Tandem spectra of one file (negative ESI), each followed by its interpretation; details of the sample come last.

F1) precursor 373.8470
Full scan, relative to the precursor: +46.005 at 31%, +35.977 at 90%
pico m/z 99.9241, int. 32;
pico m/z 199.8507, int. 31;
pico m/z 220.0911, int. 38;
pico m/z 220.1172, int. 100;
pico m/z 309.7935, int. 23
No confident match or formula. Retention time: 0.8 min. Energy setting: 40.

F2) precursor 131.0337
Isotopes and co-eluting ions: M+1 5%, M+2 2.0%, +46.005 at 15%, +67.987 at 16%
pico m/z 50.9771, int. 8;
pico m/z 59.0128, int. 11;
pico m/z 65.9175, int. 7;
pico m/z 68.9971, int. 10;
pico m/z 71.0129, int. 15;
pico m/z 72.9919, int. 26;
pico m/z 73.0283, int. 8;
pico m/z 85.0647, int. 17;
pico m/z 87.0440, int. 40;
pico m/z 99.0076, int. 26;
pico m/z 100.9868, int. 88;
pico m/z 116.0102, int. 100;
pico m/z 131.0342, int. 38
Ion formula C5H7O4-; adduct and structure open. (p = 0.92). Retention time: 0.5 min. Energy setting: 40.
Annotated peaks: 59.0128 C2H3O2- (loss of C3H4O2); 68.9971 C3HO2- (loss of C2H6O2); 71.0129 C3H3O2- (loss of C2H4O2); 72.9919 C2HO3- (loss of C3H6O); 73.0283 C3H5O2- (loss of C2H2O2); 87.0440 C4H7O2- (loss of CO2); 99.0076 C4H3O3- (loss of CH4O); 100.9868 C3HO4- (loss of C2H6); 131.0342 precursor

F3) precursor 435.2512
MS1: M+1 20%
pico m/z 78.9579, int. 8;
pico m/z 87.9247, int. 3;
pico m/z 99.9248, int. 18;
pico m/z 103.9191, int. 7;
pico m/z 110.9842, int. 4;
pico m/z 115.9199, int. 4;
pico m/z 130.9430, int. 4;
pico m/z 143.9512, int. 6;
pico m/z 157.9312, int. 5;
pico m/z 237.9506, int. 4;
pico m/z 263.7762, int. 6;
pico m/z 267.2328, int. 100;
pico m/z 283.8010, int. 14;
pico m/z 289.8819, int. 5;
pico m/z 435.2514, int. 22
Ion C21H40O7P-, likely [M-H]- of C21H41O7P; structure open. (p = 0.96). Retention time: 0.1 min. Energy setting: 40.
Annotated peaks: 78.9579 O3P-; 267.2328 C17H31O2- (loss of C4H9O5P); 435.2514 precursor
Structure candidates for C21H41O7P [M-H]-, most likely first: CCCCCCCC=CCCCCCCCC(=O)OCC(O)COP(=O)(O)OC (in silico): 0.16; not listed: 0.84

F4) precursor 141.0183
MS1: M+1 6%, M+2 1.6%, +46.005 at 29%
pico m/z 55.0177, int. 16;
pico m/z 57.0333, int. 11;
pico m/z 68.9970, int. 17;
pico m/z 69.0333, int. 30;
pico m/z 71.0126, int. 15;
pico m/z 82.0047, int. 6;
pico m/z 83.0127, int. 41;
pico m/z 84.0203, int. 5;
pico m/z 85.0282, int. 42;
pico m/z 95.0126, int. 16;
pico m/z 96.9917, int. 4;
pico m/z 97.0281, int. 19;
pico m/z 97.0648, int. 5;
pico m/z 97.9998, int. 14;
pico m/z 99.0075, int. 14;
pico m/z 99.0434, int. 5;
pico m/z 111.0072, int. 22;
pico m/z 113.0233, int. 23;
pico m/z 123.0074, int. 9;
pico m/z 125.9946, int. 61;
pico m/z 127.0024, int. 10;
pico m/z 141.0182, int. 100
Ion formula C6H5O4-; adduct and structure open. (p = 1.00). Retention time: 0.4 min. Energy setting: 40.
Annotated peaks: 55.0177 C3H3O- (loss of C3H2O3); 57.0333 C3H5O- (loss of C3O3); 68.9970 C3HO2- (loss of C3H4O2); 69.0333 C4H5O- (loss of C2O3); 71.0126 C3H3O2- (loss of C3H2O2); 82.0047 C4H2O2-•; 83.0127 C4H3O2- (loss of C2H2O2); 85.0282 C4H5O2- (loss of C2O2); 95.0126 C5H3O2- (loss of CH2O2); 96.9917 C4HO3- (loss of C2H4O); 97.0281 C5H5O2- (loss of CO2); 97.9998 C4H2O3-•; 99.0075 C4H3O3- (loss of C2H2O); 111.0072 C5H3O3- (loss of CH2O); 113.0233 C5H5O3- (loss of CO); 127.0024 C5H3O4- (loss of CH2); 141.0182 precursor

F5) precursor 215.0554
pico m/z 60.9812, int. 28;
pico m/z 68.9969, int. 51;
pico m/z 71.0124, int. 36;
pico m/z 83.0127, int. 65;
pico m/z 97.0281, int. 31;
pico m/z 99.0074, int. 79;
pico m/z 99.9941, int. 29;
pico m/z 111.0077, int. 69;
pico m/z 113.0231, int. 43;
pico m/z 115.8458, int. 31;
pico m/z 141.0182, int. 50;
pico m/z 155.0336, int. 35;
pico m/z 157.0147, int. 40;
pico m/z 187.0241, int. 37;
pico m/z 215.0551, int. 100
Ion formula C9H11O6-; adduct and structure open. (p = 0.98). Retention time: 0.5 min. Energy setting: 40.
Annotated peaks: 68.9969 C3HO2- (loss of C6H10O4); 71.0124 C3H3O2- (loss of C6H8O4); 83.0127 C4H3O2- (loss of C5H8O4); 97.0281 C5H5O2- (loss of C4H6O4); 99.0074 C4H3O3- (loss of C5H8O3); 111.0077 C5H3O3- (loss of C4H8O3); 113.0231 C5H5O3- (loss of C4H6O3); 141.0182 C6H5O4- (loss of C3H6O2); 155.0336 C7H7O4- (loss of C2H4O2); 187.0241 C7H7O6- (loss of C2H4); 215.0551 precursor

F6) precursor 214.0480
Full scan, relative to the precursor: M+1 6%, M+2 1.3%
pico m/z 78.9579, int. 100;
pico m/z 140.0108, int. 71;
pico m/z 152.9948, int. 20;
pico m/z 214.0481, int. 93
Ion formula C5H13NO6P-; adduct and structure open. (p = 1.00). Retention time: 1.3 min. Energy setting: 40.
Annotated peaks: 78.9579 O3P- (loss of C5H13NO3); 140.0108 C2H7NO4P- (loss of C3H6O2); 152.9948 C3H6O5P- (loss of C2H7NO); 214.0481 precursor

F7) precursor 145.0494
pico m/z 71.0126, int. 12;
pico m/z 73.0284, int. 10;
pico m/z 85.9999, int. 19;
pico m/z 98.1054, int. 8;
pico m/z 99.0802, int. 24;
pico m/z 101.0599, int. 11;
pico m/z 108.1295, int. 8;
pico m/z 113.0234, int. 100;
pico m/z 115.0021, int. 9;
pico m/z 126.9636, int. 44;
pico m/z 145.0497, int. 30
Ion formula C6H9O4-; adduct and structure open. (p = 0.90). Retention time: 0.5 min. Energy setting: 40.
Annotated peaks: 71.0126 C3H3O2- (loss of C3H6O2); 73.0284 C3H5O2- (loss of C3H4O2); 101.0599 C5H9O2- (loss of CO2); 113.0234 C5H5O3- (loss of CH4O); 115.0021 C4H3O4- (loss of C2H6); 145.0497 precursor

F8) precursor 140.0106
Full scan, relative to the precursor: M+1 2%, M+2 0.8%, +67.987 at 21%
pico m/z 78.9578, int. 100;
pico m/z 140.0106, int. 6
Ion formula C2H7NO4P-; adduct and structure open. Possibly formed in the source. (p = 0.96). Retention time: 1.3 min. Energy setting: 40.
Annotated peaks: 78.9578 O3P- (loss of C2H7NO); 140.0106 precursor

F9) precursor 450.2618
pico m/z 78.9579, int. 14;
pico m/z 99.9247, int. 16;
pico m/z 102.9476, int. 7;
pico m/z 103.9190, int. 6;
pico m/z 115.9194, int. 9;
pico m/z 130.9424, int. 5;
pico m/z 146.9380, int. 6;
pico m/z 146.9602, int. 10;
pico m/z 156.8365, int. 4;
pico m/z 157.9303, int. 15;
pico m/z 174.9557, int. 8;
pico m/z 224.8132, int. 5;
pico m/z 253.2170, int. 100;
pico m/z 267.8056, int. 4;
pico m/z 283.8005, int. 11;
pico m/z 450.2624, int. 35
Ion C21H41NO7P-, likely [M-H]- of C21H42NO7P; structure open. (p = 0.99). Retention time: 0.2 min. Energy setting: 40.
Annotated peaks: 78.9579 O3P-; 253.2170 C16H29O2- (loss of C5H12NO5P); 450.2624 precursor

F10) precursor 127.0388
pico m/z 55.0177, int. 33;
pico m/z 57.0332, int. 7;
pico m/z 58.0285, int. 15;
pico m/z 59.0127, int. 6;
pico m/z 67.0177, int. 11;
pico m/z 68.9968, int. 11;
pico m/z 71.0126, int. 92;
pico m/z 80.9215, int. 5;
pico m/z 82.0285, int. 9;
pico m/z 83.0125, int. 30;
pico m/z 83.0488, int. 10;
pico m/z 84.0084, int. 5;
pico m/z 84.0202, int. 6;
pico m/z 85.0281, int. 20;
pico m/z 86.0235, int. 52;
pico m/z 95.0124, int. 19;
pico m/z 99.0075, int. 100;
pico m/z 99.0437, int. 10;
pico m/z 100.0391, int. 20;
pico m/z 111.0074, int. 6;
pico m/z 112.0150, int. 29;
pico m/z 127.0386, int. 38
Ion formula C6H7O3-; adduct and structure open. (p = 0.91). Retention time: 0.3 min. Energy setting: 40.
Annotated peaks: 55.0177 C3H3O- (loss of C3H4O2); 57.0332 C3H5O- (loss of C3H2O2); 59.0127 C2H3O2- (loss of C4H4O); 67.0177 C4H3O- (loss of C2H4O2); 68.9968 C3HO2- (loss of C3H6O); 71.0126 C3H3O2- (loss of C3H4O); 83.0125 C4H3O2- (loss of C2H4O); 83.0488 C5H7O- (loss of CO2); 85.0281 C4H5O2- (loss of C2H2O); 95.0124 C5H3O2- (loss of CH4O); 99.0075 C4H3O3- (loss of C2H4); 99.0437 C5H7O2- (loss of CO); 111.0074 C5H3O3- (loss of CH4); 112.0150 C5H4O3-•; 127.0386 precursor

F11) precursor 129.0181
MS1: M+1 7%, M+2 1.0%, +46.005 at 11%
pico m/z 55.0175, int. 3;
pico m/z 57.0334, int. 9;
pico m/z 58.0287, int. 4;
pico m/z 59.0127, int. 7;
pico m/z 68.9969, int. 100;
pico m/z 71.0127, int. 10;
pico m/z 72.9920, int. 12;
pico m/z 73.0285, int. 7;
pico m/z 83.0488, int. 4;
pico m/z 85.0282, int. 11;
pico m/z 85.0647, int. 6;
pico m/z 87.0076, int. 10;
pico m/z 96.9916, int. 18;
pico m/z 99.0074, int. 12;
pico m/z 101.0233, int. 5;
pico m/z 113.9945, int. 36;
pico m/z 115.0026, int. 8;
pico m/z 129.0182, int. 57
Ion formula C5H5O4-; adduct and structure open. (p = 0.91). Retention time: 0.4 min. Energy setting: 40.
Annotated peaks: 57.0334 C3H5O- (loss of C2O3); 59.0127 C2H3O2- (loss of C3H2O2); 68.9969 C3HO2- (loss of C2H4O2); 71.0127 C3H3O2- (loss of C2H2O2); 72.9920 C2HO3- (loss of C3H4O); 73.0285 C3H5O2- (loss of C2O2); 85.0282 C4H5O2- (loss of CO2); 87.0076 C3H3O3- (loss of C2H2O); 96.9916 C4HO3- (loss of CH4O); 99.0074 C4H3O3- (loss of CH2O); 101.0233 C4H5O3- (loss of CO); 113.9945 C4H2O4-•; 115.0026 C4H3O4- (loss of CH2); 129.0182 precursor

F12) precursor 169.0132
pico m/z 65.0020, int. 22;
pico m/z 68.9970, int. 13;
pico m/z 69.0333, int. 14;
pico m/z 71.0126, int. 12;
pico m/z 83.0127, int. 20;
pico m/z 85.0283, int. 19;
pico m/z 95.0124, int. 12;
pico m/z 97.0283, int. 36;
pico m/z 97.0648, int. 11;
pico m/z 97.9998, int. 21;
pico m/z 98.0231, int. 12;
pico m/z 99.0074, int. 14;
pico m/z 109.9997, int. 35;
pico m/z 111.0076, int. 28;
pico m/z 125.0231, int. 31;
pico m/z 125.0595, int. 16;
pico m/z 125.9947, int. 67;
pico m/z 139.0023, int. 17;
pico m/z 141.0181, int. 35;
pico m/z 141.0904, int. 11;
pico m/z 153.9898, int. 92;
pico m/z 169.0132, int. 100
Ion formula C7H5O5-; adduct and structure open. (p = 0.92). Retention time: 0.5 min. Energy setting: 40.
Annotated peaks: 65.0020 C4HO- (loss of C3H4O4); 68.9970 C3HO2- (loss of C4H4O3); 69.0333 C4H5O- (loss of C3O4); 71.0126 C3H3O2- (loss of C4H2O3); 83.0127 C4H3O2- (loss of C3H2O3); 85.0283 C4H5O2- (loss of C3O3); 95.0124 C5H3O2- (loss of C2H2O3); 97.0283 C5H5O2- (loss of C2O3); 97.9998 C4H2O3-•; 99.0074 C4H3O3- (loss of C3H2O2); 111.0076 C5H3O3- (loss of C2H2O2); 125.0231 C6H5O3- (loss of CO2); 141.0181 C6H5O4- (loss of CO); 169.0132 precursor

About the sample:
Sample origin: Edwardsiella tarda
Acquired on: Agilent 6470A
Material: Bacterial cells
Time: 5 h
Treatment: control (no arginine)
Strain: ATCC 15947
Medium: M9 minimal medium
This injection: chromatography: Normal phase; Agilent ZORBAX Eclipse Plus C18 (100 x 2.1 mm, 3.5 µm)
Title: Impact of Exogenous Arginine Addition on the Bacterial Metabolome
